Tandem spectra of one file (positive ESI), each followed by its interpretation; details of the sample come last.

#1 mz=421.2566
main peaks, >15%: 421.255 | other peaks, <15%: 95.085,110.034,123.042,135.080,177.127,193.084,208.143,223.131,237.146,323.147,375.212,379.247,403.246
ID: C22H38NaO6+; most likely C22H38O6 as [M+Na]+. No structure assigned. Estimated probability 0.97. Elutes at 12.5 min.
Annotated peaks: 421.255 = precursor; 403.246 = C22H36NaO5+; 323.147 = C15H24NaO6+; 237.146 = C12H22NaO3+; 223.131 = C11H20NaO3+; 193.084 = C9H14NaO3+; 177.127 = C12H17O+; 135.080 = C9H11O+; 123.042 = C5H8NaO2+; 95.085 = C7H11+

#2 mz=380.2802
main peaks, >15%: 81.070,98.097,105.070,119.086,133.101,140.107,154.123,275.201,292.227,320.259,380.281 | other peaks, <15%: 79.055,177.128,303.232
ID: Composition C22H38NO4+; not identified further. Estimated probability 0.99. Elutes at 12.5 min.
Annotated peaks: 380.281 = precursor; 320.259 = C20H34NO2+; 303.232 = C20H31O2+; 292.227 = C18H30NO2+; 275.201 = C18H27O2+; 177.128 = C12H17O+; 154.123 = C9H16NO+; 140.107 = C8H14NO+; 133.101 = C10H13+; 119.086 = C9H11+; 105.070 = C8H9+; 98.097 = C6H12N+; 81.070 = C6H9+; 79.055 = C6H7+

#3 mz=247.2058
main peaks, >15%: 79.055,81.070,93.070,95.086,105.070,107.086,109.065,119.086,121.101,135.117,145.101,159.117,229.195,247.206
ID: Composition C17H27O+; not identified further. Estimated probability 1.00. Elutes at 12.5 min.
Annotated peaks: 247.206 = precursor; 229.195 = C17H25+; 159.117 = C12H15+; 145.101 = C11H13+; 135.117 = C10H15+; 119.086 = C9H11+; 109.065 = C7H9O+; 107.086 = C8H11+; 105.070 = C8H9+; 95.086 = C7H11+; 93.070 = C7H9+; 81.070 = C6H9+; 79.055 = C6H7+

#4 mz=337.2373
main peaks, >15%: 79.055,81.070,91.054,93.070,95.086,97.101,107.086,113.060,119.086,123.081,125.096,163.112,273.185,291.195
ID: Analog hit: FA 18:3;O2 | [M+H-H2O]+ | delta +44.0262 | +C2H4O. Ion formula C20H33O4+. The formula is firmer than the structure. Elutes at 12.5 min.
Annotated peaks: 163.112 = C11H15O+; 125.096 = C8H13O+; 123.081 = C8H11O+; 119.086 = C9H11+; 113.060 = C6H9O2+; 107.086 = C8H11+; 97.101 = C7H13+; 95.086 = C7H11+; 93.070 = C7H9+; 91.054 = C7H7+; 81.070 = C6H9+; 79.055 = C6H7+

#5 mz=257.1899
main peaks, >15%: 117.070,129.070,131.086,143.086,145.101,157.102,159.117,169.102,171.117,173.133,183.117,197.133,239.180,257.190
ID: Composition C18H25O+; not identified further. Estimated probability 1.00. Elutes at 12.6 min.
Annotated peaks: 257.190 = precursor; 239.180 = C18H23+; 197.133 = C15H17+; 183.117 = C14H15+; 173.133 = C13H17+; 171.117 = C13H15+; 169.102 = C13H13+; 159.117 = C12H15+; 157.102 = C12H13+; 145.101 = C11H13+; 143.086 = C11H11+; 131.086 = C10H11+; 129.070 = C10H9+; 117.070 = C9H9+

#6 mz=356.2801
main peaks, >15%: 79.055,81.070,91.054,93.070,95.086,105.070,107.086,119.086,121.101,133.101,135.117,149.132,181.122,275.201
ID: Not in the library, but it fragments like rosiptor (C=C1CCC2C(CN)C(C3(C)CCC(O)CC3CO)CCC12C) offset by +34.0055 = +H2O2. That gives C20H37NO4 ([M+H]+). The link is tentative. Elutes at 12.6 min.
Annotated peaks: 181.122 = C11H17O2+; 149.132 = C11H17+; 135.117 = C10H15+; 133.101 = C10H13+; 119.086 = C9H11+; 107.086 = C8H11+; 105.070 = C8H9+; 95.086 = C7H11+; 93.070 = C7H9+; 91.054 = C7H7+; 81.070 = C6H9+; 79.055 = C6H7+

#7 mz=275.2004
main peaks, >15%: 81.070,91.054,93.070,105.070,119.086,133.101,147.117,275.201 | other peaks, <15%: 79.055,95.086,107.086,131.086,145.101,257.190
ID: Composition C18H27O2+; not identified further. Likely class: Fatty Acyls. Estimated probability 1.00. Elutes at 12.6 min.
Annotated peaks: 275.201 = precursor; 257.190 = C18H25O+; 147.117 = C11H15+; 145.101 = C11H13+; 133.101 = C10H13+; 131.086 = C10H11+; 119.086 = C9H11+; 107.086 = C8H11+; 105.070 = C8H9+; 95.086 = C7H11+; 93.070 = C7H9+; 91.054 = C7H7+; 81.070 = C6H9+; 79.055 = C6H7+

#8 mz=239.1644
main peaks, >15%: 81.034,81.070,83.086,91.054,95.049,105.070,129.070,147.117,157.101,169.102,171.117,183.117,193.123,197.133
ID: Composition C14H23O3+; not identified further. Estimated probability 1.00. Elutes at 12.6 min.
Annotated peaks: 193.123 = C12H17O2+; 171.117 = C13H15+; 169.102 = C13H13+; 157.101 = C12H13+; 147.117 = C11H15+; 129.070 = C10H9+; 105.070 = C8H9+; 95.049 = C6H7O+; 91.054 = C7H7+; 83.086 = C6H11+; 81.070 = C6H9+; 81.034 = C5H5O+

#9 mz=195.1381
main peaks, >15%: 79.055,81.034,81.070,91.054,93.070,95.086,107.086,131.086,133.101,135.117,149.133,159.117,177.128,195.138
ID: Composition C12H19O2+; not identified further. Possibly formed in the source. Estimated probability 1.00. Elutes at 12.6 min.
Annotated peaks: 195.138 = precursor; 177.128 = C12H17O+; 159.117 = C12H15+; 149.133 = C11H17+; 135.117 = C10H15+; 133.101 = C10H13+; 131.086 = C10H11+; 107.086 = C8H11+; 95.086 = C7H11+; 93.070 = C7H9+; 91.054 = C7H7+; 81.070 = C6H9+; 81.034 = C5H5O+; 79.055 = C6H7+

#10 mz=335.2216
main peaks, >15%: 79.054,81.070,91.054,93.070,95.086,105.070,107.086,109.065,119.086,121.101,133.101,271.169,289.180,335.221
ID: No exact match. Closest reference: FA 18:3;O2 ([M+H-H2O]+ 293.2111), shifted by +42.0106 (+C2H2O). That gives C20H31O4+. Reads as an acetyl group added. The scaffold is a hypothesis. Elutes at 12.6 min.
Annotated peaks: 335.221 = precursor; 133.101 = C10H13+; 119.086 = C9H11+; 109.065 = C7H9O+; 107.086 = C8H11+; 105.070 = C8H9+; 95.086 = C7H11+; 93.070 = C7H9+; 91.054 = C7H7+; 81.070 = C6H9+; 79.054 = C6H7+

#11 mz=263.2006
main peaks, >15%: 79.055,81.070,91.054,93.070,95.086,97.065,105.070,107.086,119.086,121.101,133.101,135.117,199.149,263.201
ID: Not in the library, but it fragments like nandrolone (CC12CCC3C4=C(CCC3C1CCC2O)CC(=O)CC4) offset by -12.0000 = -C. So [M+H]+ of C17H26O2. The scaffold is a hypothesis. Elutes at 12.6 min.
Annotated peaks: 263.201 = precursor; 199.149 = C15H19+; 135.117 = C10H15+; 133.101 = C10H13+; 119.086 = C9H11+; 107.086 = C8H11+; 105.070 = C8H9+; 97.065 = C6H9O+; 95.086 = C7H11+; 93.070 = C7H9+; 91.054 = C7H7+; 81.070 = C6H9+; 79.055 = C6H7+

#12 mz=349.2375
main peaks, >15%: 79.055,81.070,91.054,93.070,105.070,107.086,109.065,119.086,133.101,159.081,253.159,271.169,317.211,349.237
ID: Composition C21H33O4+; not identified further. Estimated probability 1.00. Elutes at 12.6 min.
Annotated peaks: 349.237 = precursor; 317.211 = C20H29O3+; 271.169 = C18H23O2+; 253.159 = C18H21O+; 159.081 = C11H11O+; 133.101 = C10H13+; 119.086 = C9H11+; 109.065 = C7H9O+; 107.086 = C8H11+; 105.070 = C8H9+; 93.070 = C7H9+; 91.054 = C7H7+; 81.070 = C6H9+; 79.055 = C6H7+

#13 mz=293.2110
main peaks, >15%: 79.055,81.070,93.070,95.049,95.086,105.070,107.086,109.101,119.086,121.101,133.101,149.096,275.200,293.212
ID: Composition C18H29O3+; not identified further. Likely class: Fatty Acyls. Estimated probability 1.00. Elutes at 12.6 min.
Annotated peaks: 293.212 = precursor; 275.200 = C18H27O2+; 149.096 = C10H13O+; 133.101 = C10H13+; 119.086 = C9H11+; 109.101 = C8H13+; 107.086 = C8H11+; 105.070 = C8H9+; 95.086 = C7H11+; 95.049 = C6H7O+; 93.070 = C7H9+; 81.070 = C6H9+; 79.055 = C6H7+

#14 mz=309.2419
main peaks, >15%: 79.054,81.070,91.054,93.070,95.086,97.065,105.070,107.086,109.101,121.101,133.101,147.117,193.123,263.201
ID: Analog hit: FA 18:2 | [M+H]+ | delta +27.9949 | +CO. Ion C19H33O3+, neutral C19H32O3. The link is tentative. Elutes at 12.6 min.
Annotated peaks: 147.117 = C11H15+; 133.101 = C10H13+; 109.101 = C8H13+; 107.086 = C8H11+; 105.070 = C8H9+; 97.065 = C6H9O+; 95.086 = C7H11+; 93.070 = C7H9+; 91.054 = C7H7+; 81.070 = C6H9+; 79.054 = C6H7+

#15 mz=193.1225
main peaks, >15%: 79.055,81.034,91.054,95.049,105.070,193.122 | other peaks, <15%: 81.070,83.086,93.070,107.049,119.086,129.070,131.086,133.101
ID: Composition C12H17O2+; not identified further. Possibly formed in the source. Estimated probability 1.00. Elutes at 12.6 min.
Annotated peaks: 193.122 = precursor; 133.101 = C10H13+; 131.086 = C10H11+; 129.070 = C10H9+; 119.086 = C9H11+; 107.049 = C7H7O+; 105.070 = C8H9+; 95.049 = C6H7O+; 93.070 = C7H9+; 91.054 = C7H7+; 83.086 = C6H11+; 81.070 = C6H9+; 81.034 = C5H5O+; 79.055 = C6H7+

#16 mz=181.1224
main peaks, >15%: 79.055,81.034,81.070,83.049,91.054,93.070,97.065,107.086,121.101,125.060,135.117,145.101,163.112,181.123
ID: Composition C11H17O2+; not identified further. Possibly formed in the source. Estimated probability 1.00. Elutes at 12.6 min.
Annotated peaks: 181.123 = precursor; 163.112 = C11H15O+; 145.101 = C11H13+; 135.117 = C10H15+; 125.060 = C7H9O2+; 107.086 = C8H11+; 97.065 = C6H9O+; 93.070 = C7H9+; 91.054 = C7H7+; 83.049 = C5H7O+; 81.070 = C6H9+; 81.034 = C5H5O+; 79.055 = C6H7+

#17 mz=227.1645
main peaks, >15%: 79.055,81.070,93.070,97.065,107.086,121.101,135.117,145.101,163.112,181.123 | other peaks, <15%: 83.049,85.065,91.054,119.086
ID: Composition C13H23O3+; not identified further. Estimated probability 1.00. Elutes at 12.6 min.
Annotated peaks: 181.123 = C11H17O2+; 163.112 = C11H15O+; 145.101 = C11H13+; 135.117 = C10H15+; 119.086 = C9H11+; 107.086 = C8H11+; 97.065 = C6H9O+; 93.070 = C7H9+; 91.054 = C7H7+; 85.065 = C5H9O+; 83.049 = C5H7O+; 81.070 = C6H9+; 79.055 = C6H7+

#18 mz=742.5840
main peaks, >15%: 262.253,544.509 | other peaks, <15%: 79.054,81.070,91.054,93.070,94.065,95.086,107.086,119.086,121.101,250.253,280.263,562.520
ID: C42H80NO9+; most likely C42H79NO9 as [M+H]+. No structure assigned. Likely class: Sphingolipids. Estimated probability 0.99. Elutes at 12.7 min.
Annotated peaks: 562.520 = C36H68NO3+; 544.509 = C36H66NO2+; 280.263 = C18H34NO+; 262.253 = C18H32N+; 250.253 = C17H32N+; 119.086 = C9H11+; 107.086 = C8H11+; 95.086 = C7H11+; 94.065 = C6H8N+; 93.070 = C7H9+; 91.054 = C7H7+; 81.070 = C6H9+; 79.054 = C6H7+

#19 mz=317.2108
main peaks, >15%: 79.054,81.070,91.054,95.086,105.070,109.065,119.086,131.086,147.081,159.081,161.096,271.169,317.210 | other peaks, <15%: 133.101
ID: Composition C20H29O3+; not identified further. Estimated probability 0.98. Elutes at 12.7 min.
Annotated peaks: 317.210 = precursor; 271.169 = C18H23O2+; 161.096 = C11H13O+; 159.081 = C11H11O+; 147.081 = C10H11O+; 133.101 = C10H13+; 131.086 = C10H11+; 119.086 = C9H11+; 109.065 = C7H9O+; 105.070 = C8H9+; 95.086 = C7H11+; 91.054 = C7H7+; 81.070 = C6H9+; 79.054 = C6H7+

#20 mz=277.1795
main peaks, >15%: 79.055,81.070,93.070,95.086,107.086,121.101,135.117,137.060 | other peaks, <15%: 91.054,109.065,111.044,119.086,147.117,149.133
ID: Composition C17H25O3+; not identified further. Estimated probability 1.00. Elutes at 12.7 min.
Annotated peaks: 149.133 = C11H17+; 147.117 = C11H15+; 137.060 = C8H9O2+; 135.117 = C10H15+; 119.086 = C9H11+; 111.044 = C6H7O2+; 109.065 = C7H9O+; 107.086 = C8H11+; 95.086 = C7H11+; 93.070 = C7H9+; 91.054 = C7H7+; 81.070 = C6H9+; 79.055 = C6H7+

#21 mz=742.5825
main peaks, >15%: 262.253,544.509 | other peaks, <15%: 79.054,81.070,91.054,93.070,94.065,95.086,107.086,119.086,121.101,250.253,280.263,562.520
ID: C42H80NO9+; most likely C42H79NO9 as [M+H]+. No structure assigned. Likely class: Sphingolipids. Estimated probability 0.99. Elutes at 12.7 min.
Annotated peaks: 562.520 = C36H68NO3+; 544.509 = C36H66NO2+; 280.263 = C18H34NO+; 262.253 = C18H32N+; 250.253 = C17H32N+; 119.086 = C9H11+; 107.086 = C8H11+; 95.086 = C7H11+; 94.065 = C6H8N+; 93.070 = C7H9+; 91.054 = C7H7+; 81.070 = C6H9+; 79.054 = C6H7+

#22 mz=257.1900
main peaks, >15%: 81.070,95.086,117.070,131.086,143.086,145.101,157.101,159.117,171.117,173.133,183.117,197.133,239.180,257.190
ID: Composition C18H25O+; not identified further. Estimated probability 1.00. Elutes at 12.7 min.
Annotated peaks: 257.190 = precursor; 239.180 = C18H23+; 197.133 = C15H17+; 183.117 = C14H15+; 173.133 = C13H17+; 171.117 = C13H15+; 159.117 = C12H15+; 157.101 = C12H13+; 145.101 = C11H13+; 143.086 = C11H11+; 131.086 = C10H11+; 117.070 = C9H9+; 95.086 = C7H11+; 81.070 = C6H9+

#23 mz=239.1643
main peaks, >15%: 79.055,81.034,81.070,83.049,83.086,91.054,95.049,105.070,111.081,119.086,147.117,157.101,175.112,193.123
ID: C14H23O3+; most likely C14H22O3 as [M+H]+. No structure assigned. Estimated probability 0.99. Elutes at 12.7 min.
Ranked candidates for C14H22O3 [M+H]+: CCOC(=O)CCCCCCCc1ccco1 (in silico) 0.13; ethyl 7-(2-oxocyclopent-3-en-1-yl)heptanoate, CCOC(=O)CCCCCCC1CC=CC1=O 0.03; none of these 0.84
Annotated peaks: 193.123 = C12H17O2+; 175.112 = C12H15O+; 157.101 = C12H13+; 147.117 = C11H15+; 119.086 = C9H11+; 111.081 = C7H11O+; 105.070 = C8H9+; 95.049 = C6H7O+; 91.054 = C7H7+; 83.086 = C6H11+; 83.049 = C5H7O+; 81.070 = C6H9+; 81.034 = C5H5O+; 79.055 = C6H7+

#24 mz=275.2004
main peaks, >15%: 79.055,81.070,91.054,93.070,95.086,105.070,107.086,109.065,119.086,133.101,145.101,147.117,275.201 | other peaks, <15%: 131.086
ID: Composition C18H27O2+; not identified further. Likely class: Fatty Acyls. Estimated probability 1.00. Elutes at 12.7 min.
Annotated peaks: 275.201 = precursor; 147.117 = C11H15+; 145.101 = C11H13+; 133.101 = C10H13+; 131.086 = C10H11+; 119.086 = C9H11+; 109.065 = C7H9O+; 107.086 = C8H11+; 105.070 = C8H9+; 95.086 = C7H11+; 93.070 = C7H9+; 91.054 = C7H7+; 81.070 = C6H9+; 79.055 = C6H7+

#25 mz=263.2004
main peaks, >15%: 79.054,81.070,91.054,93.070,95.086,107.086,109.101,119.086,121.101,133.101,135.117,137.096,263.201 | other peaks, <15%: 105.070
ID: Composition C17H27O2+; not identified further. Estimated probability 1.00. Elutes at 12.8 min.
Annotated peaks: 263.201 = precursor; 137.096 = C9H13O+; 135.117 = C10H15+; 133.101 = C10H13+; 119.086 = C9H11+; 109.101 = C8H13+; 107.086 = C8H11+; 105.070 = C8H9+; 95.086 = C7H11+; 93.070 = C7H9+; 91.054 = C7H7+; 81.070 = C6H9+; 79.054 = C6H7+

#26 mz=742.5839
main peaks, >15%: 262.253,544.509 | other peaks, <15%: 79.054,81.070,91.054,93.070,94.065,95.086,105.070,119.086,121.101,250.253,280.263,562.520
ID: C42H80NO9+; most likely C42H79NO9 as [M+H]+. No structure assigned. Likely class: Sphingolipids. Estimated probability 0.99. Elutes at 12.8 min.
Annotated peaks: 562.520 = C36H68NO3+; 544.509 = C36H66NO2+; 280.263 = C18H34NO+; 262.253 = C18H32N+; 250.253 = C17H32N+; 119.086 = C9H11+; 105.070 = C8H9+; 95.086 = C7H11+; 94.065 = C6H8N+; 93.070 = C7H9+; 91.054 = C7H7+; 81.070 = C6H9+; 79.054 = C6H7+

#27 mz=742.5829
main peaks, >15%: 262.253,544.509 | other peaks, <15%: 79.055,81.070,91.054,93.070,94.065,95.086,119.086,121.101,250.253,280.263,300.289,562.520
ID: C42H80NO9+; most likely C42H79NO9 as [M+H]+. No structure assigned. Likely class: Sphingolipids. Estimated probability 0.99. Elutes at 12.8 min.
Annotated peaks: 562.520 = C36H68NO3+; 544.509 = C36H66NO2+; 300.289 = C18H38NO2+; 280.263 = C18H34NO+; 262.253 = C18H32N+; 250.253 = C17H32N+; 119.086 = C9H11+; 95.086 = C7H11+; 94.065 = C6H8N+; 93.070 = C7H9+; 91.054 = C7H7+; 81.070 = C6H9+; 79.055 = C6H7+

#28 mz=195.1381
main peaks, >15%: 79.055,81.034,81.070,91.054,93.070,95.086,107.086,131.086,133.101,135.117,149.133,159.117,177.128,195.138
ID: Composition C12H19O2+; not identified further. Possibly formed in the source. Estimated probability 1.00. Elutes at 12.8 min.
Annotated peaks: 195.138 = precursor; 177.128 = C12H17O+; 159.117 = C12H15+; 149.133 = C11H17+; 135.117 = C10H15+; 133.101 = C10H13+; 131.086 = C10H11+; 107.086 = C8H11+; 95.086 = C7H11+; 93.070 = C7H9+; 91.054 = C7H7+; 81.070 = C6H9+; 81.034 = C5H5O+; 79.055 = C6H7+

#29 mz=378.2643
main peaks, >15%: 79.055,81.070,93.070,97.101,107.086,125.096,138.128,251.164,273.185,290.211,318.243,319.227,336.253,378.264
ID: Composition C22H36NO4+; not identified further. Estimated probability 0.98. Elutes at 12.8 min.
Annotated peaks: 378.264 = precursor; 336.253 = C20H34NO3+; 319.227 = C20H31O3+; 318.243 = C20H32NO2+; 290.211 = C18H28NO2+; 273.185 = C18H25O2+; 251.164 = C15H23O3+; 138.128 = C9H16N+; 125.096 = C8H13O+; 107.086 = C8H11+; 97.101 = C7H13+; 93.070 = C7H9+; 81.070 = C6H9+; 79.055 = C6H7+

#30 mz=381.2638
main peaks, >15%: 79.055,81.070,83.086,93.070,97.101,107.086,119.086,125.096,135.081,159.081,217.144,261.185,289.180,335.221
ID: Composition C22H37O5+; not identified further. Estimated probability 0.99. Elutes at 12.9 min.
Annotated peaks: 335.221 = C20H31O4+; 261.185 = C17H25O2+; 217.144 = C11H21O4+; 159.081 = C11H11O+; 135.081 = C9H11O+; 125.096 = C8H13O+; 119.086 = C9H11+; 107.086 = C8H11+; 97.101 = C7H13+; 93.070 = C7H9+; 83.086 = C6H11+; 81.070 = C6H9+; 79.055 = C6H7+

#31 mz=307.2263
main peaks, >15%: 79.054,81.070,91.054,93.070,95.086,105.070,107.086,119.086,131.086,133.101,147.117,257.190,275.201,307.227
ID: Composition C19H31O3+; not identified further. Estimated probability 1.00. Elutes at 12.9 min.
Annotated peaks: 307.227 = precursor; 275.201 = C18H27O2+; 257.190 = C18H25O+; 147.117 = C11H15+; 133.101 = C10H13+; 131.086 = C10H11+; 119.086 = C9H11+; 107.086 = C8H11+; 105.070 = C8H9+; 95.086 = C7H11+; 93.070 = C7H9+; 91.054 = C7H7+; 81.070 = C6H9+; 79.054 = C6H7+

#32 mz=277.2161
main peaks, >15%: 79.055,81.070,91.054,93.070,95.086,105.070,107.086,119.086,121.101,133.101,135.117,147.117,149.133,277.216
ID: Composition C18H29O2+; not identified further. Estimated probability 1.00. Elutes at 12.9 min.
Annotated peaks: 277.216 = precursor; 149.133 = C11H17+; 147.117 = C11H15+; 135.117 = C10H15+; 133.101 = C10H13+; 119.086 = C9H11+; 107.086 = C8H11+; 105.070 = C8H9+; 95.086 = C7H11+; 93.070 = C7H9+; 91.054 = C7H7+; 81.070 = C6H9+; 79.055 = C6H7+

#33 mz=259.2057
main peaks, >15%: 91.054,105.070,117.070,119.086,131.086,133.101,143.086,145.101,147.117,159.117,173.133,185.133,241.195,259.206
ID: Composition C18H27O+; not identified further. Estimated probability 1.00. Elutes at 12.9 min.
Annotated peaks: 259.206 = precursor; 241.195 = C18H25+; 185.133 = C14H17+; 173.133 = C13H17+; 159.117 = C12H15+; 147.117 = C11H15+; 145.101 = C11H13+; 143.086 = C11H11+; 133.101 = C10H13+; 131.086 = C10H11+; 119.086 = C9H11+; 117.070 = C9H9+; 105.070 = C8H9+; 91.054 = C7H7+

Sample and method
Species named by the depositors: Solanum lycopersicum
MS platform: Q Exactive
Sample: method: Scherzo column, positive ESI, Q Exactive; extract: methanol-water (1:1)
Dataset: Tomato Endophyte Positive Mode
Tags: Tomato, Endophyte
